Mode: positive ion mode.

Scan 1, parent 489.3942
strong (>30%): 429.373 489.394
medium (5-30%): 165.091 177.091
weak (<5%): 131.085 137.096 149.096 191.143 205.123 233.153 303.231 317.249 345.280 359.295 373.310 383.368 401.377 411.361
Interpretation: The ion is C31H53O4+. It comes off at 341 s.
Fragment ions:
- 149.096 C10H13O+
- 165.091 C10H13O2+
- 177.091 C11H13O2+
- 191.143 C13H19O+
- 401.377 C28H49O+ (loss of C3H4O3)
- 429.373 C29H49O2+ (loss of C2H4O2)
- 489.394 C31H53O4+ precursor

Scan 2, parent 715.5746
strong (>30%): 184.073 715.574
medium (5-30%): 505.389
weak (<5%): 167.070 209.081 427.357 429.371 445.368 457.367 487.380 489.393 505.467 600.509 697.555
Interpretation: Level 3: SM 35:2;O2 | C40H79N2O6P | [M+H]+. It comes off at 341 s.
Fragment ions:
- 167.070 C9H11O3+
- 184.073 C5H15NO4P+
- 715.574 C40H80N2O6P+ precursor

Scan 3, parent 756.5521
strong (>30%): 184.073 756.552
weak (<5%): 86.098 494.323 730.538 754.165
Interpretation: Fragments are those of a phosphatidylcholine. Mass fits PC 34:3, C42H78NO8P, as [M+H]+. Only the total of carbons and double bonds is known. It comes off at 343 s.
Fragment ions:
- 184.073 C5H15NO4P+
- 730.538 C40H77NO8P+ (loss of C2H2)
- 756.552 C42H79NO8P+ precursor

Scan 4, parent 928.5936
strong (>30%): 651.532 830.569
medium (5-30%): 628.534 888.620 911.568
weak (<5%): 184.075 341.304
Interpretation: The ion is C49H87NO13P+. Class: Glycerophospholipids. It comes off at 347 s.
Fragment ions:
- 830.569 C48H81NO8P+ (loss of CH6O5)
- 911.568 C49H84O13P+ (loss of NH3)

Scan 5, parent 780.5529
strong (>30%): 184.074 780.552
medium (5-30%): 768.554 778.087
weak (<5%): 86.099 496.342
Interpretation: PC 36:5, C44H78NO8P, [M+H]+; phosphatidylcholine by its class-specific fragments. It comes off at 351 s.
Fragment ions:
- 184.074 C5H15NO4P+
- 780.552 C44H79NO8P+ precursor

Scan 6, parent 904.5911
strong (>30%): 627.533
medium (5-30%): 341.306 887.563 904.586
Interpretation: Likely formula C47H83O13P ([M+NH4]+, ion C47H87NO13P+). It comes off at 352 s.
Fragment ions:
- 341.306 C21H41O3+
- 627.533 C41H71O4+
- 887.563 C47H84O13P+ (loss of NH3)
- 904.586 C47H87NO13P+ precursor

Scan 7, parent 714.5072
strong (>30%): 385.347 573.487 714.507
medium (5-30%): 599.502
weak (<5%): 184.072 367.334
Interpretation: [M+H]+ of PE 34:3, C39H72NO8P (rule-based lipid annotation). It comes off at 353 s.
Fragment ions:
- 385.347 C27H45O+
- 573.487 C37H65O4+ (loss of C2H8NO4P)
- 714.507 C39H73NO8P+ precursor

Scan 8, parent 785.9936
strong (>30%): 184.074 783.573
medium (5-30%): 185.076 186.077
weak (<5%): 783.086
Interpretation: No annotation. It comes off at 356 s.

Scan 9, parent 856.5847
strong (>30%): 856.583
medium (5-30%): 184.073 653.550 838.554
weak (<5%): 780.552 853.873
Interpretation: PC 42:9, C50H82NO8P, [M+H]+; phosphatidylcholine by its class-specific fragments. It comes off at 357 s.
Fragment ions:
- 184.073 C5H15NO4P+
- 780.552 C44H79NO8P+ (loss of C6H4)
- 838.554 C50H79O8P+•
- 856.583 C50H83NO8P+ precursor

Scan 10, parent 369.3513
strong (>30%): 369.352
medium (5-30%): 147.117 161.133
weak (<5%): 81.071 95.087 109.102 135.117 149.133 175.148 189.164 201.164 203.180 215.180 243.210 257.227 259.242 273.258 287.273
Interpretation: The ion is C27H45+. Class: Steroids and steroid derivatives. It comes off at 358 s.
Fragment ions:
- 109.102 C8H13+
- 135.117 C10H15+
- 147.117 C11H15+
- 149.133 C11H17+
- 161.133 C12H17+
- 175.148 C13H19+ (loss of C14H26)
- 189.164 C14H21+ (loss of C13H24)
- 201.164 C15H21+ (loss of C12H24)
- 203.180 C15H23+ (loss of C12H22)
- 215.180 C16H23+ (loss of C11H22)
- 243.210 C18H27+ (loss of C9H18)
- 257.227 C19H29+ (loss of C8H16)
- 259.242 C19H31+ (loss of C8H14)
- 273.258 C20H33+ (loss of C7H12)
- 287.273 C21H35+ (loss of C6H10)
- 369.352 C27H45+ precursor

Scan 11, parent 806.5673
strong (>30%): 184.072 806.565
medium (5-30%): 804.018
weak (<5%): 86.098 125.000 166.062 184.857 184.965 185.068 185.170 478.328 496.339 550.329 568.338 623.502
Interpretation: [M+H]+ of PC 38:6, C46H80NO8P (rule-based lipid annotation). It comes off at 366 s.
Fragment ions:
- 125.000 C2H6O4P+
- 184.072 C5H15NO4P+
- 496.339 C24H51NO7P+
- 550.329 C30H49NO6P+
- 806.565 C46H81NO8P+ precursor

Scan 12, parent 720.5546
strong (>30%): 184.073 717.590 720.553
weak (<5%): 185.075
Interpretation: Lipid: PC 31:0 (C39H78NO8P, [M+H]+). Only the total of carbons and double bonds is known. It comes off at 371 s.
Fragment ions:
- 184.073 C5H15NO4P+
- 720.553 C39H79NO8P+ precursor

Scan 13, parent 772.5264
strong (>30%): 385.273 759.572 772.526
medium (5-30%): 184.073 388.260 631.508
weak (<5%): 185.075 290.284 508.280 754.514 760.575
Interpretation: The ion is C45H75NO7P+. It comes off at 373 s.
Fragment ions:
- 184.073 C5H15NO4P+
- 388.260 C20H39NO4P+
- 508.280 C27H43NO6P+
- 772.526 C45H75NO7P+ precursor

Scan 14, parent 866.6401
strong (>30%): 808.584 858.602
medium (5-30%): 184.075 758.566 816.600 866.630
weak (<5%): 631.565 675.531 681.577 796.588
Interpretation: Not annotated. It comes off at 382 s.

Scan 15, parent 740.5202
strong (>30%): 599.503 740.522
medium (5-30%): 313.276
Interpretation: Level 3: PE 36:4 | C41H74NO8P | [M+H]+. It comes off at 383 s.
Fragment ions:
- 599.503 C39H67O4+ (loss of C2H8NO4P)
- 740.522 C41H75NO8P+ precursor

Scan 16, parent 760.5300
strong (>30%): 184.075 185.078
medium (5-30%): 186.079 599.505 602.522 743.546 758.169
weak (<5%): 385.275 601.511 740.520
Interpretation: Lipid: PC O-36:8 (C44H74NO7P, [M+H]+). Only the total of carbons and double bonds is known. It comes off at 384 s.
Fragment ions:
- 184.075 C12H10NO+
- 385.275 C25H37O3+
- 599.505 C39H67O4+ (loss of C5H8NO3P)

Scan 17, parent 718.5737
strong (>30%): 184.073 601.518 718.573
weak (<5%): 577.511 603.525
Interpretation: Lipid: PC O-32:1 (C40H80NO7P, [M+H]+). Sum composition; the individual chains are not resolved. It comes off at 390 s.
Fragment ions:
- 184.073 C5H15NO4P+
- 601.518 C39H69O4+ (loss of CH12NO3P)
- 718.573 C40H81NO7P+ precursor

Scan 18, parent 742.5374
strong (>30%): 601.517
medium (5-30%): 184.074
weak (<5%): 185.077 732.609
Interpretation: The ion is C41H77NO8P+. Class: Glycerophospholipids. It comes off at 391 s.
Fragment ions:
- 184.074 C5H15NO4P+
- 601.517 C39H69O4+ (loss of C2H8NO4P)

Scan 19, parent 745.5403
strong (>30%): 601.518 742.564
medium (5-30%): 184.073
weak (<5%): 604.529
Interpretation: Unknown. It comes off at 391 s.

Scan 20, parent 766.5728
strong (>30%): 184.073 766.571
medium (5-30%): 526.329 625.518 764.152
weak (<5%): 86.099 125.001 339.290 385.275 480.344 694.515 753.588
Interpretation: [M+H]+ of PC O-36:5, C44H80NO7P (rule-based lipid annotation). It comes off at 391 s.
Fragment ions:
- 184.073 C5H15NO4P+
- 480.344 C24H51NO6P+
- 526.329 C28H49NO6P+
- 766.571 C44H81NO7P+ precursor

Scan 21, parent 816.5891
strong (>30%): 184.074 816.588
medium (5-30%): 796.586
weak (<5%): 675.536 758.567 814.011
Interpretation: [M+H]+ of PC O-40:8, C48H82NO7P (rule-based lipid annotation). Only the total of carbons and double bonds is known. It comes off at 392 s.
Fragment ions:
- 184.074 C5H15NO4P+
- 816.588 C48H83NO7P+ precursor

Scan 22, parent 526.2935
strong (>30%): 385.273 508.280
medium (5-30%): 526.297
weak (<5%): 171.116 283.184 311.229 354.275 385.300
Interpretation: [M+H]+ of LPE 22:6, C27H44NO7P (rule-based lipid annotation). Double-bond position and branching are not determined. It comes off at 395 s.
Fragment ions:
- 508.280 C27H43NO6P+ (loss of H2O)
- 526.297 C27H45NO7P+ precursor

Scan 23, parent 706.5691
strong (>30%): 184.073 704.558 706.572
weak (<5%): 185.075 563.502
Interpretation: [M+H]+ of PC O-31:0, C39H80NO7P (rule-based lipid annotation). It comes off at 398 s.
Fragment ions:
- 184.073 C5H15NO4P+
- 706.572 C39H81NO7P+ precursor

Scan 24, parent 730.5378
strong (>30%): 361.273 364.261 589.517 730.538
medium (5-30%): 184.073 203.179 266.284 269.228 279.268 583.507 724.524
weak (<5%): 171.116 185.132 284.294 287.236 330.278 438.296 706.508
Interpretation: The ion is C40H77NO8P+. Class: Glycerophospholipids. It comes off at 398 s.
Fragment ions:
- 184.073 C5H15NO4P+
- 203.179 C15H23+
- 266.284 C18H36N+
- 269.228 C20H29+
- 279.268 C19H35O+
- 361.273 C23H37O3+
- 364.261 C18H39NO4P+
- 583.507 C39H67O3+ (loss of CH10NO5P)
- 589.517 C38H69O4+ (loss of C2H8NO4P)
- 730.538 C40H77NO8P+ precursor

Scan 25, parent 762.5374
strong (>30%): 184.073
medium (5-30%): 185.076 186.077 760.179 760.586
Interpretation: Lipid: PC O-36:7 (C44H76NO7P, [M+H]+). Only the total of carbons and double bonds is known. It comes off at 399 s.
Fragment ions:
- 184.073 C5H15NO4P+

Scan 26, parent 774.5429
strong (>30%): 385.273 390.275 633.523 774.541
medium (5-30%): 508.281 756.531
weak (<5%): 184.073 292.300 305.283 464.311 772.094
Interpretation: Likely formula C45H76NO7P ([M+H]+, ion C45H77NO7P+). It comes off at 399 s.
Fragment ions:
- 184.073 C5H15NO4P+
- 292.300 C20H38N+
- 390.275 C20H41NO4P+
- 508.281 C27H43NO6P+
- 756.531 C45H75NO6P+ (loss of H2O)
- 774.541 C45H77NO7P+ precursor

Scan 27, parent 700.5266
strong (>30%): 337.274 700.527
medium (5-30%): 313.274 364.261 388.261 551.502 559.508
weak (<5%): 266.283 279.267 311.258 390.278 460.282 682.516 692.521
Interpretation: The ion is C39H75NO7P+. Class: Glycerophospholipids. It comes off at 403 s.
Fragment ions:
- 311.258 C19H35O3+
- 313.274 C19H37O3+
- 337.274 C21H37O3+
- 364.261 C18H39NO4P+
- 388.261 C20H39NO4P+
- 460.282 C23H43NO6P+
- 551.502 C35H67O4+ (loss of C4H8NO3P)
- 559.508 C37H67O3+ (loss of C2H8NO4P)
- 682.516 C39H73NO6P+ (loss of H2O)
- 700.527 C39H75NO7P+ precursor

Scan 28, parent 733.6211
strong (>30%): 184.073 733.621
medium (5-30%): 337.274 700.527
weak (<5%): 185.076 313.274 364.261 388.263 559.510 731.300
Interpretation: sphingomyelin; SM 36:0;O2; C41H85N2O6P; [M+H]+. It comes off at 403 s.
Fragment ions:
- 184.073 C5H15NO4P+
- 313.274 C19H37O3+
- 337.274 C21H37O3+
- 364.261 C18H39NO4P+
- 733.621 C41H86N2O6P+ precursor

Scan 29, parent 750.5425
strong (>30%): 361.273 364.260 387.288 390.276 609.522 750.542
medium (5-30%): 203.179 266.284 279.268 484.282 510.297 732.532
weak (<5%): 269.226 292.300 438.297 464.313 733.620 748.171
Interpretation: Likely formula C43H76NO7P ([M+H]+, ion C43H77NO7P+). Class: Glycerophospholipids. It comes off at 404 s.
Fragment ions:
- 203.179 C15H23+
- 266.284 C18H36N+
- 269.226 C20H29+
- 279.268 C19H35O+
- 292.300 C20H38N+
- 361.273 C23H37O3+
- 364.260 C18H39NO4P+
- 387.288 C25H39O3+
- 390.276 C20H41NO4P+
- 484.282 C25H43NO6P+
- 510.297 C27H45NO6P+
- 732.532 C43H75NO6P+ (loss of H2O)
- 750.542 C43H77NO7P+ precursor

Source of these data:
Organism: Rattus norvegicus
Preparation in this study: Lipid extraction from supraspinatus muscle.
Time: 60 days after surgery
Setting: right shoulder
Material: supraspinatus muscle
Health: rotator cuff tear
Title: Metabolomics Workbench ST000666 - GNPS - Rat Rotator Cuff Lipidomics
